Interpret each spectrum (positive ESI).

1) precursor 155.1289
72.0814 ... 127 C4H10N+ (loss of C3H5N3); 72.9378 ... 52; 97.0765 ... 41 C5H9N2+ (loss of C2H6N2); 98.0717 ... 62 C4H8N3+ (loss of C3H7N); 112.0873 ... 121 C5H10N3+ (loss of C2H5N); 113.9640 ... 137; 114.1029 ... 303 C5H12N3+ (loss of C2H3N); 131.9744 ... 35; 138.1026 ... 61 C7H12N3+ (loss of NH3); 155.1292 ... 999 precursor
ID: Composition C7H15N4+; not identified further. Retention 1090 s.

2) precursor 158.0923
59.0610 ... 143 C2H7N2+ (loss of C4H5NO2); 85.0769 ... 54 C4H9N2+ (loss of C2H3NO2); 87.0558 ... 999 C3H7N2O+ (loss of C3H5NO); 98.0718 ... 52 C4H8N3+ (loss of C2H4O2); 99.0560 ... 72 C4H7N2O+ (loss of C2H5NO); 100.0762 ... 198 C5H10NO+ (loss of CH2N2O); 112.0875 ... 72 C5H10N3+ (loss of CH2O2); 116.0461 ... 52 C3H6N3O2+ (loss of C3H6); 116.0824 ... 59 C4H10N3O+ (loss of C2H2O); 141.1027 ... 61
ID: Composition C6H12N3O2+; not identified further. Retention 1090 s.

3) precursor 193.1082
97.0766 ... 201 C5H9N2+ (loss of C4H4N2O); 109.0763 ... 241 C6H9N2+ (loss of C3H4N2O); 110.0717 ... 328 C5H8N3+ (loss of C4H5NO); 111.0919 ... 212 C6H11N2+ (loss of C3H2N2O); 122.0716 ... 262 C6H8N3+ (loss of C3H5NO); 150.1027 ... 441 C8H12N3+ (loss of HNCO); 151.0982 ... 509 C7H11N4+ (loss of C2H2O); 152.0819 ... 190 C7H10N3O+ (loss of C2H3N); 176.1184 ... 235; 193.1087 ... 999 precursor
ID: Ion formula probably C9H13N4O+. Retention 1091 s.

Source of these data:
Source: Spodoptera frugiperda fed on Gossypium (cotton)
Mass spectrometer: Q Exactive
Preparation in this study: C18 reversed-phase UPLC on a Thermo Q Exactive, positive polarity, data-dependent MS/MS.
Sample metadata: material: larval midgut content; method: C18 reversed phase UPLC, positive mode, Q Exactive
Dataset: Massive Cotton pos gutcontent faeces
